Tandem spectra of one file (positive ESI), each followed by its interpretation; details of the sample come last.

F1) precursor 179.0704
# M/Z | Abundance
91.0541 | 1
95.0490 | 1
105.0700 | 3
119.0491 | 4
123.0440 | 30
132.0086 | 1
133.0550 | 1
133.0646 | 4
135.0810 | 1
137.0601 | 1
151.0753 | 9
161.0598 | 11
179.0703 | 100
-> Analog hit: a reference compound | O=C1CCc2ccc(O)cc2O1 | [M+H]+ | delta +14.0157 | +CH2. Likely C10H10O3, observed as [M+H]+. The scaffold is a hypothesis. Elutes at 2.2 min.
Peak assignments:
  179.0703 = C10H11O3+ (precursor)
  161.0598 = C10H9O2+ loss of H2O
  151.0753 = C9H11O2+ loss of CO
  137.0601 = C8H9O2+ loss of C2H2O
  135.0810 = C9H11O+ loss of CO2
  133.0646 = C9H9O+ loss of CH2O2
  123.0440 = C7H7O2+ loss of C3H4O
  119.0491 = C8H7O+ loss of C2H4O2
  105.0700 = C8H9+ loss of C2H2O3
  95.0490 = C6H7O+ loss of C4H4O2

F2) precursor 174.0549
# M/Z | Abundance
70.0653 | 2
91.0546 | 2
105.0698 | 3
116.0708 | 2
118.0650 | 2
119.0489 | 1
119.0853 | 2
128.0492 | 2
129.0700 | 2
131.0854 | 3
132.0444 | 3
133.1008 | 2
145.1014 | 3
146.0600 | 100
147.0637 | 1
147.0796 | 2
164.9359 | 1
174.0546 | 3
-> The ion is C10H8NO2+. Elutes at 2.4 min.
Peak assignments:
  174.0546 = C10H8NO2+ (precursor)
  146.0600 = C9H8NO+ loss of CO
Chance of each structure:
  (2-oxo-2,3-dihydro-1H-indol-3-yl)acetic acid, O=C(O)CC1C(O)=Nc2ccccc21 as [M+H-H2O]+ (26%)
  N-Phenylmaleimide, O=C1C=CC(=O)N1c1ccccc1 as [M+H]+ (4%)
  other (70%)

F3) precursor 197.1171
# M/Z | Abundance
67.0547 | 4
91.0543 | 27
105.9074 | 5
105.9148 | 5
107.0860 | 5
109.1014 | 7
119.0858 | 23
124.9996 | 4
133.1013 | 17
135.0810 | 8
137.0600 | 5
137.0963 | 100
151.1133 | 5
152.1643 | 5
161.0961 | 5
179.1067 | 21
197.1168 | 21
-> The ion is C11H17O3+. Elutes at 2.8 min.
Peak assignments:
  197.1168 = C11H17O3+ (precursor)
  179.1067 = C11H15O2+ loss of H2O
  161.0961 = C11H13O+ loss of 2 H2O
  137.0963 = C9H13O+ loss of C2H4O2
  137.0600 = C8H9O2+ loss of C3H8O
  135.0810 = C9H11O+ loss of C2H6O2
  133.1013 = C10H13+ loss of CH2O2 + H2O
  119.0858 = C9H11+ loss of C2H6O3
  109.1014 = C8H13+ loss of C3H4O3
  107.0860 = C8H11+ loss of C3H6O3
  91.0543 = C7H7+

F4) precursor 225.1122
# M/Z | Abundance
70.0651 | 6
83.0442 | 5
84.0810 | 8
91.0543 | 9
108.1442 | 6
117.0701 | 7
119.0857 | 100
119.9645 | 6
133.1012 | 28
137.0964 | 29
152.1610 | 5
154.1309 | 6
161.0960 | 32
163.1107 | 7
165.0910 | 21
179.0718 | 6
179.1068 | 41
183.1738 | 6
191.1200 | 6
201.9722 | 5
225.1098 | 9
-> The ion is C12H17O4+. Elutes at 2.7 min.
Peak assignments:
  225.1098 = C12H17O4+ (precursor)
  179.1068 = C11H15O2+ loss of CH2O2
  165.0910 = C10H13O2+ loss of C2H4O2
  161.0960 = C11H13O+ loss of CH2O2 + H2O
  137.0964 = C9H13O+ loss of C3H4O3
  133.1012 = C10H13+ loss of C2H4O4
  119.0857 = C9H11+
  117.0701 = C9H9+
  91.0543 = C7H7+

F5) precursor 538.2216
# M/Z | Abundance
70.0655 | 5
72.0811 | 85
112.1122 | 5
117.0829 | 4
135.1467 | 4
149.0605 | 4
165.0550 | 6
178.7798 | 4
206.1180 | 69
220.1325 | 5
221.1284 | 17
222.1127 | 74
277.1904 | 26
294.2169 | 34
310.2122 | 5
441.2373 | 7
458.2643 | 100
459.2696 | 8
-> C25H36N3O8S+; most likely C25H35N3O8S as [M+H]+. No structure assigned. Elutes at 2.6 min.
Peak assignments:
  458.2643 = C25H36N3O5+ loss of SO3
  441.2373 = C25H33N2O5+ loss of H3NO3S
  310.2122 = C16H28N3O3+
  294.2169 = C16H28N3O2+
  277.1904 = C16H25N2O2+
  222.1127 = C12H16NO3+
  221.1284 = C12H17N2O2+
  220.1325 = C13H18NO2+
  206.1180 = C12H16NO2+
  165.0550 = C9H9O3+
  149.0605 = C9H9O2+
  112.1122 = C7H14N+
  72.0811 = C4H10N+
  70.0655 = C4H8N+

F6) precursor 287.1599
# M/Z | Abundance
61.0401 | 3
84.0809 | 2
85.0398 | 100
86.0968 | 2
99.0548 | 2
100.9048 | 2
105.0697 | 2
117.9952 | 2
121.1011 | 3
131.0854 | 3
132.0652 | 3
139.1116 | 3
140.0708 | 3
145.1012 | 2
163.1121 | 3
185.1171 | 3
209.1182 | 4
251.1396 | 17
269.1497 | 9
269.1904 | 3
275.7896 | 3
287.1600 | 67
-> C13H23N2O5+; most likely C13H22N2O5 as [M+H]+. No structure assigned. Elutes at 2.6 min.
Peak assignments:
  287.1600 = C13H23N2O5+ (precursor)
  269.1497 = C13H21N2O4+ loss of H2O
  251.1396 = C13H19N2O3+ loss of 2 H2O
  209.1182 = C12H17O3+ loss of CH6N2O2
  85.0398 = C3H5N2O+
Chance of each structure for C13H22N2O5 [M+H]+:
  O=C(O)CCCCCCCC(C(=O)O)C1CNC(=O)N1 (in silico) (13%)
  other (87%)

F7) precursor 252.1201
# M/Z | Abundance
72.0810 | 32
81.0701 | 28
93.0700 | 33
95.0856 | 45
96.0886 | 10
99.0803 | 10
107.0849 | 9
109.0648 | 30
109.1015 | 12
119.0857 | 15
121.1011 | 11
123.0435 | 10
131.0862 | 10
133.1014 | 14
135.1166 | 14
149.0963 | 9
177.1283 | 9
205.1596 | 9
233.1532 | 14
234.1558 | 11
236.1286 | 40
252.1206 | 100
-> The ion is C11H19NNaO4+. Likely class: Carboxylic acids and derivatives. Another ion of the same compound would help confirm this. Elutes at 2.7 min.
Peak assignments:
  252.1206 = C11H19NNaO4+ (precursor)
  149.0963 = C10H13O+
  135.1166 = C10H15+
  133.1014 = C10H13+
  131.0862 = C10H11+
  123.0435 = C7H7O2+
  121.1011 = C9H13+
  119.0857 = C9H11+
  109.1015 = C8H13+
  109.0648 = C7H9O+
  107.0849 = C8H11+
  99.0803 = C6H11O+
  95.0856 = C7H11+
  93.0700 = C7H9+
  81.0701 = C6H9+
  72.0810 = C4H10N+

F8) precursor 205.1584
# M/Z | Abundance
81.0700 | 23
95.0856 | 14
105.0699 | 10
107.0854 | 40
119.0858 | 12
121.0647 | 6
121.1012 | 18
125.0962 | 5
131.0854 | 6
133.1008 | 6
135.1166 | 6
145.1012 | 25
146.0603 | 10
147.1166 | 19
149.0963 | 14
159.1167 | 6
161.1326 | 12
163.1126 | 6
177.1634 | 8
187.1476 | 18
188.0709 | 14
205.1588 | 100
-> Precursor ion composition C14H21O+; no structure assigned. Elutes at 2.4 min.
Peak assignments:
  205.1588 = C14H21O+ (precursor)
  187.1476 = C14H19+ loss of H2O
  177.1634 = C13H21+ loss of CO
  163.1126 = C11H15O+ loss of C3H6
  161.1326 = C12H17+ loss of C2H4O
  159.1167 = C12H15+ loss of C2H6O
  149.0963 = C10H13O+ loss of C4H8
  147.1166 = C11H15+ loss of C3H6O
  145.1012 = C11H13+ loss of C3H8O
  135.1166 = C10H15+ loss of C4H6O
  133.1008 = C10H13+ loss of C4H8O
  131.0854 = C10H11+ loss of C4H10O
  125.0962 = C8H13O+ loss of C6H8
  121.1012 = C9H13+ loss of C5H8O
  121.0647 = C8H9O+ loss of C6H12
  119.0858 = C9H11+ loss of C5H10O
  107.0854 = C8H11+ loss of C6H10O
  105.0699 = C8H9+
  95.0856 = C7H11+
  81.0700 = C6H9+

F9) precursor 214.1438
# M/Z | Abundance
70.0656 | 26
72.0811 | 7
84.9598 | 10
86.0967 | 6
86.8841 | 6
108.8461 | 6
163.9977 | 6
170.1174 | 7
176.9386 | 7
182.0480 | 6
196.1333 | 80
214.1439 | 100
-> The ion is C11H20NO3+. Elutes at 2.6 min.
Peak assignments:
  214.1439 = C11H20NO3+ (precursor)
  196.1333 = C11H18NO2+ loss of H2O
  170.1174 = C9H16NO2+ loss of C2H4O
  86.0967 = C5H12N+
  72.0811 = C4H10N+
  70.0656 = C4H8N+

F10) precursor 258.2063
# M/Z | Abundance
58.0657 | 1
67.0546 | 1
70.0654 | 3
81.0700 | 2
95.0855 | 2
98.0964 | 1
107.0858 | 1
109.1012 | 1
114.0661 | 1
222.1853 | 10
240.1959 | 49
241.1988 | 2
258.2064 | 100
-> C14H28NO3+; most likely C14H27NO3 as [M+H]+. No structure assigned. Elutes at 2.6 min.
Peak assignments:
  258.2064 = C14H28NO3+ (precursor)
  240.1959 = C14H26NO2+ loss of H2O
  222.1853 = C14H24NO+ loss of 2 H2O
  81.0700 = C6H9+
  70.0654 = C4H8N+
Chance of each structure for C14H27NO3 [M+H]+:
  CC1NC(CCCCCCCC(=O)O)CCC1O (21%)
  other (79%)

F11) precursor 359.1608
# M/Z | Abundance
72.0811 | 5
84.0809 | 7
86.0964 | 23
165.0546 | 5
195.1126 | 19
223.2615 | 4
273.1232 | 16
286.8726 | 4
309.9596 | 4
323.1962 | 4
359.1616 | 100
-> The ion is C14H28N2NaO5S+. Another ion of the same compound would help confirm this. Elutes at 2.3 min.
Peak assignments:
  359.1616 = C14H28N2NaO5S+ (precursor)
  195.1126 = C10H15N2O2+
  165.0546 = C9H9O3+
  86.0964 = C5H12N+
  84.0809 = C5H10N+
  72.0811 = C4H10N+

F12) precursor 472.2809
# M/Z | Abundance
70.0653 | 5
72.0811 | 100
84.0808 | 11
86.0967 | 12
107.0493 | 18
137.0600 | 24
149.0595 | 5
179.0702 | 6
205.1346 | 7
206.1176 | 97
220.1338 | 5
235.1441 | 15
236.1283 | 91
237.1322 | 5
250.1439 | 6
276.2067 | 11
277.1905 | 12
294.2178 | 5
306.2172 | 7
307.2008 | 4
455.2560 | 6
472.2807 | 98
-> C26H38N3O5+; most likely C26H37N3O5 as [M+H]+. No structure assigned. Likely class: Phenols. Elutes at 2.9 min.
Peak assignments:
  472.2807 = C26H38N3O5+ (precursor)
  455.2560 = C26H35N2O5+ loss of NH3
  307.2008 = C17H27N2O3+
  306.2172 = C17H28N3O2+
  294.2178 = C16H28N3O2+
  277.1905 = C16H25N2O2+
  276.2067 = C16H26N3O+
  250.1439 = C14H20NO3+
  236.1283 = C13H18NO3+
  235.1441 = C13H19N2O2+
  220.1338 = C13H18NO2+
  206.1176 = C12H16NO2+
  205.1346 = C12H17N2O+
  179.0702 = C10H11O3+
  149.0595 = C9H9O2+
  137.0600 = C8H9O2+
  107.0493 = C7H7O+
  86.0967 = C5H12N+
  84.0808 = C5H10N+
  72.0811 = C4H10N+
  70.0653 = C4H8N+
Chance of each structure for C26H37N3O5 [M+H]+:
  COc1cc(CCC(=O)NCCCN(CCCCN)C(=O)CCc2ccc(O)cc2)ccc1O (in silico) (12%)
  COc1cc(CCC(=O)N(CCCCN)CCCNC(=O)CCc2ccc(O)cc2)ccc1O (in silico) (5%)
  other (83%)

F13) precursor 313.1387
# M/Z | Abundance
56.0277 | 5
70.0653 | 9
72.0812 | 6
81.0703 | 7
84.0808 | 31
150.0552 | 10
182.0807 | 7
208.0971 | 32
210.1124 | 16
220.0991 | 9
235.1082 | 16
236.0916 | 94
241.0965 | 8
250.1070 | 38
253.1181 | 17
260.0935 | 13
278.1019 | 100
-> The ion is C14H21N2O6+. Likely class: Carboxylic acids and derivatives. Elutes at 2.4 min.
Peak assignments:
  278.1019 = C14H16NO5+ loss of H2O + NH3
  253.1181 = C12H17N2O4+ loss of C2H4O2
  250.1070 = C13H16NO4+ loss of CH5NO2
  241.0965 = C14H13N2O2+ loss of H8O4
  236.0916 = C12H14NO4+ loss of C2H7NO2
  235.1082 = C12H15N2O3+ loss of C2H6O3
  210.1124 = C11H16NO3+
  208.0971 = C11H14NO3+
  182.0807 = C9H12NO3+
  150.0552 = C8H8NO2+
  84.0808 = C5H10N+
  81.0703 = C6H9+
  72.0812 = C4H10N+
  70.0653 = C4H8N+

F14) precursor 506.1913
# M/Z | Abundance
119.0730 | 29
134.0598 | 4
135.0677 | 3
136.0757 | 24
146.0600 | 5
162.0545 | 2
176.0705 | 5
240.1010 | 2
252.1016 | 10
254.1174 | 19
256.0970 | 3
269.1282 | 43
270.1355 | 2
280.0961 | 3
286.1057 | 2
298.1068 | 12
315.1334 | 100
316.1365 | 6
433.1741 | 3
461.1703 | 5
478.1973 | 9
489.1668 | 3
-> C27H28N3O7+; most likely C27H27N3O7 as [M+H]+. No structure assigned. Likely class: Carboxylic acids and derivatives. Elutes at 2.5 min.
Peak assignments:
  478.1973 = C26H28N3O6+ loss of CO
  461.1703 = C26H25N2O6+ loss of CH3NO
  315.1334 = C17H19N2O4+
  298.1068 = C17H16NO4+
  269.1282 = C16H17N2O2+
  254.1174 = C16H16NO2+
  252.1016 = C16H14NO2+
  176.0705 = C10H10NO2+
  146.0600 = C9H8NO+
  136.0757 = C8H10NO+
  119.0730 = C8H9N+•
Chance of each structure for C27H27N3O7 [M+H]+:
  NC1Cc2ccc(O)c(c2)Oc2ccc(cc2)CC(C(=O)O)NC(=O)C(Cc2ccc(O)cc2)NC1=O (in silico) (14%)
  NC1Cc2ccc(cc2)Oc2cc(ccc2O)CC(C(=O)O)N=C(O)C(Cc2ccc(O)cc2)N=C1O (in silico) (3%)
  other (83%)

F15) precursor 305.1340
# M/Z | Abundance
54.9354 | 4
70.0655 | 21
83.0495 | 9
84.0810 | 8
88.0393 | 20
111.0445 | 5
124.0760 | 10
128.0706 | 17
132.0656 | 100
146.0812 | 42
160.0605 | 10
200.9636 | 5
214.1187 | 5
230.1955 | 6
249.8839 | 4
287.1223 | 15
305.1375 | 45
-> C12H21N2O7+; most likely C12H20N2O7 as [M+H]+. No structure assigned. Elutes at 2.5 min.
Peak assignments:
  305.1375 = C12H21N2O7+ (precursor)
  160.0605 = C6H10NO4+
  146.0812 = C6H12NO3+
  132.0656 = C5H10NO3+
  128.0706 = C6H10NO2+
  124.0760 = C7H10NO+
  111.0445 = C6H7O2+
  88.0393 = C3H6NO2+
  84.0810 = C5H10N+
  83.0495 = C5H7O+
  70.0655 = C4H8N+

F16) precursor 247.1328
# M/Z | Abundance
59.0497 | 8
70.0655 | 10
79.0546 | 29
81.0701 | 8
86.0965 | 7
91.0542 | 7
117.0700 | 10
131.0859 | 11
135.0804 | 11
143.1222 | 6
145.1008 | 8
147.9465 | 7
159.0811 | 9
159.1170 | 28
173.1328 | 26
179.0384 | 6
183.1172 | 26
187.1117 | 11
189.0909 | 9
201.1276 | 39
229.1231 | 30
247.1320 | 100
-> The ion is best explained as C15H19O3+. Elutes at 2.8 min.
Peak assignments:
  247.1320 = C15H19O3+ (precursor)
  229.1231 = C15H17O2+ loss of H2O
  201.1276 = C14H17O+ loss of CH2O2
  189.0909 = C12H13O2+ loss of C3H6O
  187.1117 = C13H15O+ loss of C2H4O2
  183.1172 = C14H15+ loss of CH2O2 + H2O
  173.1328 = C13H17+ loss of C2H2O3
  159.1170 = C12H15+ loss of C3H4O3
  159.0811 = C11H11O+ loss of C4H8O2
  145.1008 = C11H13+
  135.0804 = C9H11O+
  131.0859 = C10H11+
  117.0700 = C9H9+
  91.0542 = C7H7+
  81.0701 = C6H9+
  79.0546 = C6H7+
  59.0497 = C3H7O+

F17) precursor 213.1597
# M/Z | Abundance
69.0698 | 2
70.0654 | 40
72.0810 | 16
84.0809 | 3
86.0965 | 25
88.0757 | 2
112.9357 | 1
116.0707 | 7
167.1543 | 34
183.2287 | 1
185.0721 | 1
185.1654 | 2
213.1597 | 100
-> The ion is C11H21N2O2+. Likely class: Carboxylic acids and derivatives. Elutes at 2.3 min.
Peak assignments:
  213.1597 = C11H21N2O2+ (precursor)
  185.1654 = C10H21N2O+ loss of CO
  167.1543 = C10H19N2+ loss of CH2O2
  116.0707 = C5H10NO2+ loss of C6H11N
  88.0757 = C4H10NO+
  86.0965 = C5H12N+
  84.0809 = C5H10N+
  72.0810 = C4H10N+
  70.0654 = C4H8N+

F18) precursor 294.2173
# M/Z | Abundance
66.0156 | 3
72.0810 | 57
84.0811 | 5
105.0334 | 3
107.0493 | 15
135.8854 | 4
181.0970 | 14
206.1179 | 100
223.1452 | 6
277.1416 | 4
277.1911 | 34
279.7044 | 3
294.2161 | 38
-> C16H28N3O2+; most likely C16H27N3O2 as [M+H]+. No structure assigned. Likely class: Phenols. Elutes at 2.8 min.
Peak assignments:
  294.2161 = C16H28N3O2+ (precursor)
  277.1911 = C16H25N2O2+ loss of NH3
  206.1179 = C12H16NO2+ loss of C4H12N2
  181.0970 = C9H13N2O2+
  107.0493 = C7H7O+
  84.0811 = C5H10N+
  72.0810 = C4H10N+
Chance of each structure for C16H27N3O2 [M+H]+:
  NCCCCNCCCNC(=O)CCc1ccc(O)cc1 (in silico) (19%)
  NCCCNCCCCNC(=O)CCc1ccc(O)cc1 (in silico) (5%)
  other (76%)

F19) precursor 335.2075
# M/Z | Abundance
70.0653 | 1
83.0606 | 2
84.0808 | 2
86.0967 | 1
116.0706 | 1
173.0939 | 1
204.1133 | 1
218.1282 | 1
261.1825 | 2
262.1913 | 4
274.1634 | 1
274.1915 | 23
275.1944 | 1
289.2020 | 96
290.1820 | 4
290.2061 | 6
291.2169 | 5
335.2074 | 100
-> Level 4: C17H26N4O3 | [M+H]+. Elutes at 2.3 min.
Peak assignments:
  335.2074 = C17H27N4O3+ (precursor)
  291.2169 = C16H27N4O+ loss of CO2
  289.2020 = C16H25N4O+ loss of CH2O2
  274.1915 = C16H24N3O+ loss of CH3NO2
  262.1913 = C15H24N3O+ loss of C2H3NO2

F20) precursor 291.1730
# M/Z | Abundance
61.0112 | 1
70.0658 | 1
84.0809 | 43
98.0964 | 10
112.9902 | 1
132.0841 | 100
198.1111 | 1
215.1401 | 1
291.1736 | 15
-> C13H27N2O3S+; most likely C13H26N2O3S as [M+H]+. No structure assigned. Likely class: Carboxylic acids and derivatives. Elutes at 2.2 min.
Peak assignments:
  291.1736 = C13H27N2O3S+ (precursor)
  132.0841 = C6H14NS+
  98.0964 = C6H12N+
  84.0809 = C5H10N+

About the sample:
Organism: Mus musculus
MS platform: Q Exactive
Latitude and longitude as deposited: 40.10 N, 107.25 W
Method: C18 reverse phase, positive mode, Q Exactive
Material: feces
Social defeat: SHC
Setting: normal light:dark cycle
Strain: C57BL/6N
Time: day -1
Treatment: vehicle (borate-buffered saline)
Study: ONR Primary - Stool
Tags: GNPS, stool, sleep, metabolomics
